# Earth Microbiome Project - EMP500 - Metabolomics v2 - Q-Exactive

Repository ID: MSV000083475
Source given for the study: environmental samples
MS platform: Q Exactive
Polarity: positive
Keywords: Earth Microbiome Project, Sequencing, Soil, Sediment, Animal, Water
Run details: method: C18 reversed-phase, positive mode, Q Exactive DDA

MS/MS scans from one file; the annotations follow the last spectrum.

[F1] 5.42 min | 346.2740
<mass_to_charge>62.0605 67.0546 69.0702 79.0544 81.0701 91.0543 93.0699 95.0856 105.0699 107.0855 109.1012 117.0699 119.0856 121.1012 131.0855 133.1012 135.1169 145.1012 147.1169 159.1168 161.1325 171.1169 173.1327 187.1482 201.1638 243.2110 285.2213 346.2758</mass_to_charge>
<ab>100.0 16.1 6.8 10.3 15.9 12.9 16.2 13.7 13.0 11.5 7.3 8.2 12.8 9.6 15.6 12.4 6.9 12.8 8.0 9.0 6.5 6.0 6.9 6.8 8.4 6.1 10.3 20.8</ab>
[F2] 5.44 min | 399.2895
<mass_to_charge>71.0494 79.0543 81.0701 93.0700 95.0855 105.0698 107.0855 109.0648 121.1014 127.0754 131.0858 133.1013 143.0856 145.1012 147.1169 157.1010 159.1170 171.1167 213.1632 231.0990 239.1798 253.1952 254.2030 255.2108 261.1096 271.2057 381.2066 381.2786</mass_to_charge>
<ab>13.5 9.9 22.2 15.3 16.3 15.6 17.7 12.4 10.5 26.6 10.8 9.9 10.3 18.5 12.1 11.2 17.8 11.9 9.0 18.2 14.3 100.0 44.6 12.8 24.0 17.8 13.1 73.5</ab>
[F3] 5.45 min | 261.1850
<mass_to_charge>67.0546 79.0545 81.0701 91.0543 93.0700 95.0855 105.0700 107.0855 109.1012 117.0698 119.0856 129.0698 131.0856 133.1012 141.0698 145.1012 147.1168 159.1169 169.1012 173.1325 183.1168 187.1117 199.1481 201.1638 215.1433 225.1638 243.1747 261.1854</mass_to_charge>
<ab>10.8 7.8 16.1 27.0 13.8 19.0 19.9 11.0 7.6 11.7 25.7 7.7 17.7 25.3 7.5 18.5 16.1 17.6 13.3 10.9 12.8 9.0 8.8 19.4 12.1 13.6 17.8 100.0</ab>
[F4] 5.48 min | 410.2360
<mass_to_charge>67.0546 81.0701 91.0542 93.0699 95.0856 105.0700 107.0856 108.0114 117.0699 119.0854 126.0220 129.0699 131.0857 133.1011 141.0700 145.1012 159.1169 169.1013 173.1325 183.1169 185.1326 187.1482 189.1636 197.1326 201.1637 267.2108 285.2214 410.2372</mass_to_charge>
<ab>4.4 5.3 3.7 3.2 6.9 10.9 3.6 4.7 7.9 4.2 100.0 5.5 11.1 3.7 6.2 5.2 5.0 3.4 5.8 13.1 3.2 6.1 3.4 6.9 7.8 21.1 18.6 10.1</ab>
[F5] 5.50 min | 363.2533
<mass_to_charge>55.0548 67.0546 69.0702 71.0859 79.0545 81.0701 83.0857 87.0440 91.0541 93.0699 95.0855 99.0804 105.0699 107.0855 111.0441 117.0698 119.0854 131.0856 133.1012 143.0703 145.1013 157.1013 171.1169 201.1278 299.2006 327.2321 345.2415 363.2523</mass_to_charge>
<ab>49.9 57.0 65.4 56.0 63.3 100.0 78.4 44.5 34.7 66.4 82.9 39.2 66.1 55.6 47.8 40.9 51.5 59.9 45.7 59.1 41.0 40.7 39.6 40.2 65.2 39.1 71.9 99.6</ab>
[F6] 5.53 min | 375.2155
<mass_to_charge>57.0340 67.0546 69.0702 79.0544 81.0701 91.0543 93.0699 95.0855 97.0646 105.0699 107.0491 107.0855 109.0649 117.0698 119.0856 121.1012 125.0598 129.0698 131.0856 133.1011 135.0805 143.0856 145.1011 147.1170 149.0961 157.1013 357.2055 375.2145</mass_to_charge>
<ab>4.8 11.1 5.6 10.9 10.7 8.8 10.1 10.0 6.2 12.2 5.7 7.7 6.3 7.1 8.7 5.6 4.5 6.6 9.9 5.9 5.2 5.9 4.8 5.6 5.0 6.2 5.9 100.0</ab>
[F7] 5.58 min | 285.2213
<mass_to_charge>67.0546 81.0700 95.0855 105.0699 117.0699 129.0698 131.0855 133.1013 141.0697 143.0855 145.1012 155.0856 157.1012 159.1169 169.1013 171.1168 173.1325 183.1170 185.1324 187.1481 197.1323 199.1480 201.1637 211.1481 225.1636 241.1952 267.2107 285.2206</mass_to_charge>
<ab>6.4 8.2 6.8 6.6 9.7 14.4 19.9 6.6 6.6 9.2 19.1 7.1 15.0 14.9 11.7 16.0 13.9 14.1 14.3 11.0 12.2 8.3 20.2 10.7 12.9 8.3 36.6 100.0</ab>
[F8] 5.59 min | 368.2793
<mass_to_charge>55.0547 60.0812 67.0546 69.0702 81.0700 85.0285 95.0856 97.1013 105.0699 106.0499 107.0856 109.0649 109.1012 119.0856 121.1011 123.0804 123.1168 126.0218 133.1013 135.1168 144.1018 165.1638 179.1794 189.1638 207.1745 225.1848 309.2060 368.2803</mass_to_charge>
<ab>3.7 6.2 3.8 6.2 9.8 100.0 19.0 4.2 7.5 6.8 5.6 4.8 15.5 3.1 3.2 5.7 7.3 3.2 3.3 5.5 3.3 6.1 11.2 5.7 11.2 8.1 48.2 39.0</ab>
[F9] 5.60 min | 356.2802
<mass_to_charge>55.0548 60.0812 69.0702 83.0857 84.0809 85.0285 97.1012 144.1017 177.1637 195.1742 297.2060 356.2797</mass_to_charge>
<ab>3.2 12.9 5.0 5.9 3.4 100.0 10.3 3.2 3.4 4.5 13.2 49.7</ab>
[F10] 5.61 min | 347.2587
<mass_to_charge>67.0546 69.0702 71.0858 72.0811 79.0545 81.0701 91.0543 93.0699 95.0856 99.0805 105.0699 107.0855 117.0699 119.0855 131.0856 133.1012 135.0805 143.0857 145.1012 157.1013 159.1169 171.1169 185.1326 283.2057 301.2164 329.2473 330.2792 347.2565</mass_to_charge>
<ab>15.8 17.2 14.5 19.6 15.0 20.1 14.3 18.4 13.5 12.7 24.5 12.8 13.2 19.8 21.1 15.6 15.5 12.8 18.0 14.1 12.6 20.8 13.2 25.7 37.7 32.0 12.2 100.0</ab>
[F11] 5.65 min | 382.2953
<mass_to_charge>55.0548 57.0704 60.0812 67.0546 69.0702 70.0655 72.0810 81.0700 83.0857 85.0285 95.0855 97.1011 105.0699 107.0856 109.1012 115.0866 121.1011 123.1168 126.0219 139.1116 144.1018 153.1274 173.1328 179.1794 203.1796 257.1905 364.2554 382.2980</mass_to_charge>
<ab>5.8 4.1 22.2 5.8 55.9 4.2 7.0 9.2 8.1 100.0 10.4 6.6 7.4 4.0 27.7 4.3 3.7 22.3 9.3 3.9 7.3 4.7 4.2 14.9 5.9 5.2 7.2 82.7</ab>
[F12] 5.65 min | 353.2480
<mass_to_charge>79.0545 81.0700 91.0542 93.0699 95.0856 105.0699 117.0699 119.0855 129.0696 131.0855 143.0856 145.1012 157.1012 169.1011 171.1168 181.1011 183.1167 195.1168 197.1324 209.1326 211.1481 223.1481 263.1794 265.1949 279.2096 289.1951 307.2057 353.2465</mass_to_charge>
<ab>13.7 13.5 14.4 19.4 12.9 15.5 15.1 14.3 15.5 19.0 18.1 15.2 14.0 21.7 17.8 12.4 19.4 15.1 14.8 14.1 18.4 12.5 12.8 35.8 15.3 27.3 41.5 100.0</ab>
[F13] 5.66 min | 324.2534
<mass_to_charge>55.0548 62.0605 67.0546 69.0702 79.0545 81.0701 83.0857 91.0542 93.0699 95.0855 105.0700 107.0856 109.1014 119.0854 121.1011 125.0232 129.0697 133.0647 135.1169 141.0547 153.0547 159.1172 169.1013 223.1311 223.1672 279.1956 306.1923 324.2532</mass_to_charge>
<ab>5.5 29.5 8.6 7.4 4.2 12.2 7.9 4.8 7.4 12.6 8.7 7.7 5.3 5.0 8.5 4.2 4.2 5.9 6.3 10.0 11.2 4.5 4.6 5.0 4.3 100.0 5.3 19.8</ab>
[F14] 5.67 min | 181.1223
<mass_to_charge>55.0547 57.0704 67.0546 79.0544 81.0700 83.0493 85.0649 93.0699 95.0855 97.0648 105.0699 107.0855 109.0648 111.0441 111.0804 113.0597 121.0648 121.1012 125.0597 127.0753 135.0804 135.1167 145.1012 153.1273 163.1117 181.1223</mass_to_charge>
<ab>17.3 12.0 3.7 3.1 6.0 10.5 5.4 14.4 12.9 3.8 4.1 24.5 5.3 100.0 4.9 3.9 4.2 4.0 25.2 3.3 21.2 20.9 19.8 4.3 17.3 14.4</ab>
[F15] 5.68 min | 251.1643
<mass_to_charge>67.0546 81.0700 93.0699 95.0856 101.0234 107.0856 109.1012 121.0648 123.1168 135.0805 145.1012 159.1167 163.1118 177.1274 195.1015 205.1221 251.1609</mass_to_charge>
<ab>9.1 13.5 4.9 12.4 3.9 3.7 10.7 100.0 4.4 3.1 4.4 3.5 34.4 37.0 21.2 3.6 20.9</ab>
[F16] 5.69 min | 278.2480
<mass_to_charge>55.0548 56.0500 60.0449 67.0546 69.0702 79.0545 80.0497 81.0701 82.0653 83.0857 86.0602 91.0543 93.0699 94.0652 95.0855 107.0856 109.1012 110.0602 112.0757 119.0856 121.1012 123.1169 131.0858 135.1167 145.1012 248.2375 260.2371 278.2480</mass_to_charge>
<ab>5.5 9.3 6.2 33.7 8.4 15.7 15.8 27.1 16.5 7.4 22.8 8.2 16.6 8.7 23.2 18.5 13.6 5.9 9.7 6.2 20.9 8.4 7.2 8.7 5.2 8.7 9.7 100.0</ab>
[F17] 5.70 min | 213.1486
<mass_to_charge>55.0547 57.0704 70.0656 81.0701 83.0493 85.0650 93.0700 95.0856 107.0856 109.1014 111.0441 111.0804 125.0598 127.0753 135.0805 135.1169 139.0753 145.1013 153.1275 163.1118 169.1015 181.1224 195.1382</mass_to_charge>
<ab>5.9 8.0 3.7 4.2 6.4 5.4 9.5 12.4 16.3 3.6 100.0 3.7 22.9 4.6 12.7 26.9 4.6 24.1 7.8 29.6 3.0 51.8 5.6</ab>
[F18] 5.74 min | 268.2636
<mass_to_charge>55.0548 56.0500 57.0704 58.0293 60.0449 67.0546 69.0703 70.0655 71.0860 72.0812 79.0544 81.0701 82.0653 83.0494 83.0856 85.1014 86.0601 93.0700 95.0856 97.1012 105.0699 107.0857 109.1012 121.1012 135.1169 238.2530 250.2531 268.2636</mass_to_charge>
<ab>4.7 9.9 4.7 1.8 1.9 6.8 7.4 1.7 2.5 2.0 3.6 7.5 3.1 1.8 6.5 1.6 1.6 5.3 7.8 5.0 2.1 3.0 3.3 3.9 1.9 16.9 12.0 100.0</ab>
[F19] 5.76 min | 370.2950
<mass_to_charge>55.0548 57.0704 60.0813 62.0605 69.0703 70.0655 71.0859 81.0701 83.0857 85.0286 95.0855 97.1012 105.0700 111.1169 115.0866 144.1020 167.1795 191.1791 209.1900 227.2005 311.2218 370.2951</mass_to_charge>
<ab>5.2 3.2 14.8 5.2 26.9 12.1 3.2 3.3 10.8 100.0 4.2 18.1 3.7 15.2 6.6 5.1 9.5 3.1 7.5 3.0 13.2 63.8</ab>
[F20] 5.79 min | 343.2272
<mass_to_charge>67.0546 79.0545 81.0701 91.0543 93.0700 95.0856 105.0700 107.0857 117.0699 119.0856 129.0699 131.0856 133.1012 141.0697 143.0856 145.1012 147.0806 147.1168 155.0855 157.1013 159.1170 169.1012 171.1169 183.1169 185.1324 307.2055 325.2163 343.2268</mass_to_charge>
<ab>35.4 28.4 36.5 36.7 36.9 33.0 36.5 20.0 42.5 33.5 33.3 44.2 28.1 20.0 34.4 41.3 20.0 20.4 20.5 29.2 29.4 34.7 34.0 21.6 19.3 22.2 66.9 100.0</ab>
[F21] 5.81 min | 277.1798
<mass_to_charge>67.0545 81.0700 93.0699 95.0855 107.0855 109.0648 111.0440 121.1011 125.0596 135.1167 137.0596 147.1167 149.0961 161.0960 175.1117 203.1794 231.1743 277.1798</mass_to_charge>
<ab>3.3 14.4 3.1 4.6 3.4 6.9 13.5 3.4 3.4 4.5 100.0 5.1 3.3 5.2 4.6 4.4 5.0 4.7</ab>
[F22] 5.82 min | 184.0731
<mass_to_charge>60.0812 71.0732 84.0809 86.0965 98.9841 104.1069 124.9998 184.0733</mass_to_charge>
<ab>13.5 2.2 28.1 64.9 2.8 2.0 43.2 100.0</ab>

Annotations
F1 (346.2740): NAE 20:5, C22H35NO2, [M+H]+; N-acylethanolamine by its class-specific fragments. Double-bond position and branching are not determined.
Assigned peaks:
62.0605 C2H8NO+
67.0546 C5H7+
69.0702 C5H9+
79.0544 C6H7+
81.0701 C6H9+
91.0543 C7H7+
93.0699 C7H9+
95.0856 C7H11+
105.0699 C8H9+
107.0855 C8H11+
109.1012 C8H13+
117.0699 C9H9+
119.0856 C9H11+
121.1012 C9H13+
131.0855 C10H11+
133.1012 C10H13+
135.1169 C10H15+
145.1012 C11H13+
147.1169 C11H15+
159.1168 C12H15+
161.1325 C12H17+
171.1169 C13H15+
173.1327 C13H17+
187.1482 C14H19+
201.1638 C15H21+
243.2110 C18H27+
285.2213 C20H29O+
346.2758 precursor
F2 (399.2895): Ion formula C26H39O3+; adduct and structure open.
Assigned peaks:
71.0494 C4H7O+
79.0543 C6H7+
81.0701 C6H9+
93.0700 C7H9+
95.0855 C7H11+
105.0698 C8H9+
107.0855 C8H11+
109.0648 C7H9O+
121.1014 C9H13+
127.0754 C7H11O2+
131.0858 C10H11+
133.1013 C10H13+
143.0856 C11H11+
145.1012 C11H13+
147.1169 C11H15+
157.1010 C12H13+
159.1170 C12H15+
171.1167 C13H15+
213.1632 C16H21+
239.1798 C18H23+
253.1952 C19H25+
254.2030 C19H26+•
255.2108 C19H27+
271.2057 C19H27O+
381.2786 C26H37O2+
F3 (261.1850): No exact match. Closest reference: FA 20:4;O ([M+H-H2O]+ 303.2319), shifted by -42.0470 (-C3H6). Ion formula C17H25O2+. Treat the relationship as a lead only.
Assigned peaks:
67.0546 C5H7+
79.0545 C6H7+
81.0701 C6H9+
91.0543 C7H7+
93.0700 C7H9+
95.0855 C7H11+
105.0700 C8H9+
107.0855 C8H11+
109.1012 C8H13+
117.0698 C9H9+
119.0856 C9H11+
129.0698 C10H9+
131.0856 C10H11+
133.1012 C10H13+
141.0698 C11H9+
145.1012 C11H13+
147.1168 C11H15+
159.1169 C12H15+
173.1325 C13H17+
183.1168 C14H15+
187.1117 C13H15O+
201.1638 C15H21+
215.1433 C15H19O+
225.1638 C17H21+
243.1747 C17H23O+
261.1854 precursor
F4 (410.2360): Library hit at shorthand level: FA 20:5 amide of taurine | C22H35NO4S | [M+H]+.
Assigned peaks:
81.0701 C6H9+
91.0542 C7H7+
93.0699 C7H9+
95.0856 C7H11+
105.0700 C8H9+
107.0856 C8H11+
117.0699 C9H9+
119.0854 C9H11+
126.0220 C2H8NO3S+
129.0699 C10H9+
131.0857 C10H11+
133.1011 C10H13+
141.0700 C11H9+
145.1012 C11H13+
159.1169 C12H15+
169.1013 C13H13+
173.1325 C13H17+
183.1169 C14H15+
185.1326 C14H17+
187.1482 C14H19+
189.1636 C14H21+
197.1326 C15H17+
201.1637 C15H21+
267.2108 C20H27+
285.2214 C20H29O+
410.2372 precursor
F5 (363.2533): Ion formula C22H35O4+; adduct and structure open.
Assigned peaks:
55.0548 C4H7+
67.0546 C5H7+
69.0702 C5H9+
71.0859 C5H11+
79.0545 C6H7+
81.0701 C6H9+
83.0857 C6H11+
87.0440 C4H7O2+
91.0541 C7H7+
93.0699 C7H9+
95.0855 C7H11+
99.0804 C6H11O+
105.0699 C8H9+
107.0855 C8H11+
111.0441 C6H7O2+
117.0698 C9H9+
119.0854 C9H11+
131.0856 C10H11+
133.1012 C10H13+
143.0703 C7H11O3+
145.1013 C11H13+
157.1013 C12H13+
171.1169 C13H15+
201.1278 C14H17O+
299.2006 C20H27O2+
327.2321 C22H31O2+
345.2415 C22H33O3+
363.2523 precursor
F6 (375.2155): Ion formula C22H31O5+; adduct and structure open.
Assigned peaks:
57.0340 C3H5O+
67.0546 C5H7+
69.0702 C5H9+
79.0544 C6H7+
81.0701 C6H9+
91.0543 C7H7+
93.0699 C7H9+
95.0855 C7H11+
97.0646 C6H9O+
105.0699 C8H9+
107.0491 C7H7O+
107.0855 C8H11+
109.0649 C7H9O+
117.0698 C9H9+
119.0856 C9H11+
121.1012 C9H13+
125.0598 C7H9O2+
129.0698 C10H9+
131.0856 C10H11+
133.1011 C10H13+
135.0805 C9H11O+
143.0856 C11H11+
145.1011 C11H13+
147.1170 C11H15+
149.0961 C10H13O+
157.1013 C12H13+
357.2055 C22H29O4+
375.2145 precursor
F7 (285.2213): Ion formula C20H29O+; adduct and structure open.
Assigned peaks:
67.0546 C5H7+
81.0700 C6H9+
95.0855 C7H11+
105.0699 C8H9+
117.0699 C9H9+
129.0698 C10H9+
131.0855 C10H11+
133.1013 C10H13+
141.0697 C11H9+
143.0855 C11H11+
145.1012 C11H13+
155.0856 C12H11+
157.1012 C12H13+
159.1169 C12H15+
169.1013 C13H13+
171.1168 C13H15+
173.1325 C13H17+
183.1170 C14H15+
185.1324 C14H17+
187.1481 C14H19+
197.1323 C15H17+
199.1480 C15H19+
201.1637 C15H21+
211.1481 C16H19+
225.1636 C17H21+
241.1952 C18H25+
267.2107 C20H27+
285.2206 precursor
F8 (368.2793): Level 3: CAR 14:2 | C21H37NO4 | [M+H]+. The chain is known only by its carbons and double bonds.
Assigned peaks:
60.0812 C3H10N+
69.0702 C5H9+
81.0700 C6H9+
85.0285 C4H5O2+
95.0856 C7H11+
97.1013 C7H13+
105.0699 C8H9+
106.0499 C3H8NO3+
107.0856 C8H11+
109.0649 C7H9O+
109.1012 C8H13+
123.0804 C8H11O+
123.1168 C9H15+
135.1168 C10H15+
165.1638 C12H21+
179.1794 C13H23+
189.1638 C14H21+
207.1745 C14H23O+
225.1848 C14H25O2+
309.2060 C18H29O4+
368.2803 precursor
F9 (356.2802): acylcarnitine; CAR 13:1; C20H37NO4; [M+H]+.
Assigned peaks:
60.0812 C3H10N+
69.0702 C5H9+
83.0857 C6H11+
85.0285 C4H5O2+
97.1012 C7H13+
195.1742 C13H23O+
297.2060 C17H29O4+
356.2797 precursor
F10 (347.2587): Ion formula C22H35O3+; adduct and structure open.
Assigned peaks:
67.0546 C5H7+
69.0702 C5H9+
71.0858 C5H11+
79.0545 C6H7+
81.0701 C6H9+
91.0543 C7H7+
93.0699 C7H9+
95.0856 C7H11+
99.0805 C6H11O+
105.0699 C8H9+
107.0855 C8H11+
117.0699 C9H9+
119.0855 C9H11+
131.0856 C10H11+
133.1012 C10H13+
135.0805 C9H11O+
143.0857 C11H11+
145.1012 C11H13+
157.1013 C12H13+
159.1169 C12H15+
171.1169 C13H15+
185.1326 C14H17+
283.2057 C20H27O+
301.2164 C20H29O2+
329.2473 C22H33O2+
347.2565 precursor
F11 (382.2953): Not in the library, but it fragments like CAR 18:2 offset by -42.0470 = -C3H6. Formula C22H39NO4, [M+H]+. The link is tentative.
Assigned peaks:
55.0548 C4H7+
57.0704 C4H9+
60.0812 C3H10N+
67.0546 C5H7+
69.0702 C5H9+
81.0700 C6H9+
83.0857 C6H11+
85.0285 C4H5O2+
95.0855 C7H11+
97.1011 C7H13+
105.0699 C8H9+
109.1012 C8H13+
121.1011 C9H13+
123.1168 C9H15+
144.1018 C7H14NO2+
203.1796 C15H23+
382.2980 precursor
F12 (353.2480): Ion formula C24H33O2+; adduct and structure open.
Assigned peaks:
79.0545 C6H7+
81.0700 C6H9+
91.0542 C7H7+
93.0699 C7H9+
95.0856 C7H11+
105.0699 C8H9+
117.0699 C9H9+
119.0855 C9H11+
129.0696 C10H9+
131.0855 C10H11+
143.0856 C11H11+
145.1012 C11H13+
157.1012 C12H13+
169.1011 C13H13+
171.1168 C13H15+
181.1011 C14H13+
183.1167 C14H15+
195.1168 C15H15+
197.1324 C15H17+
209.1326 C16H17+
211.1481 C16H19+
223.1481 C17H19+
263.1794 C20H23+
265.1949 C20H25+
289.1951 C22H25+
307.2057 C22H27O+
353.2465 precursor
F13 (324.2534): Ion formula C19H34NO3+; adduct and structure open.
Assigned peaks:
55.0548 C4H7+
62.0605 C2H8NO+
67.0546 C5H7+
69.0702 C5H9+
79.0545 C6H7+
81.0701 C6H9+
83.0857 C6H11+
91.0542 C7H7+
93.0699 C7H9+
95.0855 C7H11+
105.0700 C8H9+
107.0856 C8H11+
109.1014 C8H13+
119.0854 C9H11+
121.1011 C9H13+
125.0232 C6H5O3+
129.0697 C10H9+
133.0647 C9H9O+
135.1169 C10H15+
141.0547 C7H9O3+
153.0547 C8H9O3+
159.1172 C12H15+
169.1013 C13H13+
279.1956 C17H27O3+
324.2532 precursor
F14 (181.1223): Ion formula C11H17O2+; adduct and structure open. May be an in-source fragment of F17.
Assigned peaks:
55.0547 C4H7+
57.0704 C4H9+
81.0700 C6H9+
83.0493 C5H7O+
85.0649 C5H9O+
93.0699 C7H9+
95.0855 C7H11+
105.0699 C8H9+
107.0855 C8H11+
109.0648 C7H9O+
111.0441 C6H7O2+
111.0804 C7H11O+
121.0648 C8H9O+
125.0597 C7H9O2+
135.0804 C9H11O+
135.1167 C10H15+
145.1012 C11H13+
153.1273 C10H17O+
163.1117 C11H15O+
181.1223 precursor
F15 (251.1643): Ion formula C15H23O3+; adduct and structure open.
Assigned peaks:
67.0546 C5H7+
81.0700 C6H9+
93.0699 C7H9+
95.0856 C7H11+
109.1012 C8H13+
121.0648 C8H9O+
123.1168 C9H15+
145.1012 C11H13+
163.1118 C11H15O+
177.1274 C12H17O+
195.1015 C11H15O3+
F16 (278.2480): Ion formula C18H32NO+; adduct and structure open.
Assigned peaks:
55.0548 C4H7+
56.0500 C3H6N+
60.0449 C2H6NO+
67.0546 C5H7+
69.0702 C5H9+
79.0545 C6H7+
80.0497 C5H6N+
81.0701 C6H9+
82.0653 C5H8N+
83.0857 C6H11+
86.0602 C4H8NO+
91.0543 C7H7+
93.0699 C7H9+
94.0652 C6H8N+
95.0855 C7H11+
107.0856 C8H11+
109.1012 C8H13+
110.0602 C6H8NO+
112.0757 C6H10NO+
119.0856 C9H11+
121.1012 C9H13+
123.1169 C9H15+
131.0858 C10H11+
135.1167 C10H15+
145.1012 C11H13+
248.2375 C17H30N+
260.2371 C18H30N+
278.2480 precursor
F17 (213.1486): Ion formula C12H21O3+; adduct and structure open.
Assigned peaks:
55.0547 C4H7+
57.0704 C4H9+
81.0701 C6H9+
83.0493 C5H7O+
85.0650 C5H9O+
93.0700 C7H9+
95.0856 C7H11+
107.0856 C8H11+
111.0441 C6H7O2+
125.0598 C7H9O2+
127.0753 C7H11O2+
135.0805 C9H11O+
135.1169 C10H15+
139.0753 C8H11O2+
145.1013 C11H13+
153.1275 C10H17O+
163.1118 C11H15O+
181.1224 C11H17O2+
195.1382 C12H19O2+
F18 (268.2636): Ion formula C17H34NO+; adduct and structure open.
Assigned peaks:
55.0548 C4H7+
56.0500 C3H6N+
57.0704 C4H9+
58.0293 C2H4NO+
60.0449 C2H6NO+
67.0546 C5H7+
69.0703 C5H9+
70.0655 C4H8N+
71.0860 C5H11+
72.0812 C4H10N+
79.0544 C6H7+
81.0701 C6H9+
82.0653 C5H8N+
83.0494 C5H7O+
83.0856 C6H11+
85.1014 C6H13+
86.0601 C4H8NO+
93.0700 C7H9+
95.0856 C7H11+
97.1012 C7H13+
105.0699 C8H9+
107.0857 C8H11+
109.1012 C8H13+
121.1012 C9H13+
135.1169 C10H15+
238.2530 C16H32N+
250.2531 C17H32N+
268.2636 precursor
F19 (370.2950): [M+H]+ of CAR 14:1, C21H39NO4 (rule-based lipid annotation). The chain is known only by its carbons and double bonds.
Assigned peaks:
55.0548 C4H7+
60.0813 C3H10N+
62.0605 C2H8NO+
69.0703 C5H9+
70.0655 C4H8N+
83.0857 C6H11+
85.0286 C4H5O2+
95.0855 C7H11+
97.1012 C7H13+
111.1169 C8H15+
144.1020 C7H14NO2+
167.1795 C12H23+
209.1900 C14H25O+
311.2218 C18H31O4+
370.2951 precursor
F20 (343.2272): Ion formula C22H31O3+; adduct and structure open.
Assigned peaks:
67.0546 C5H7+
79.0545 C6H7+
81.0701 C6H9+
91.0543 C7H7+
93.0700 C7H9+
95.0856 C7H11+
105.0700 C8H9+
107.0857 C8H11+
117.0699 C9H9+
119.0856 C9H11+
129.0699 C10H9+
131.0856 C10H11+
133.1012 C10H13+
141.0697 C11H9+
143.0856 C11H11+
145.1012 C11H13+
147.0806 C10H11O+
147.1168 C11H15+
155.0855 C12H11+
157.1013 C12H13+
159.1170 C12H15+
169.1012 C13H13+
171.1169 C13H15+
183.1169 C14H15+
185.1324 C14H17+
307.2055 C22H27O+
325.2163 C22H29O2+
343.2268 precursor
F21 (277.1798): Ion formula C17H25O3+; adduct and structure open.
Assigned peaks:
81.0700 C6H9+
95.0855 C7H11+
109.0648 C7H9O+
111.0440 C6H7O2+
135.1167 C10H15+
137.0596 C8H9O2+
147.1167 C11H15+
161.0960 C11H13O+
175.1117 C12H15O+
203.1794 C15H23+
231.1743 C16H23O+
277.1798 precursor
F22 (184.0731): Ion formula C5H15NO4P+; adduct and structure open.
Assigned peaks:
60.0812 C3H10N+
84.0809 C5H10N+
86.0965 C5H12N+
98.9841 H4O4P+
124.9998 C2H6O4P+
184.0733 precursor
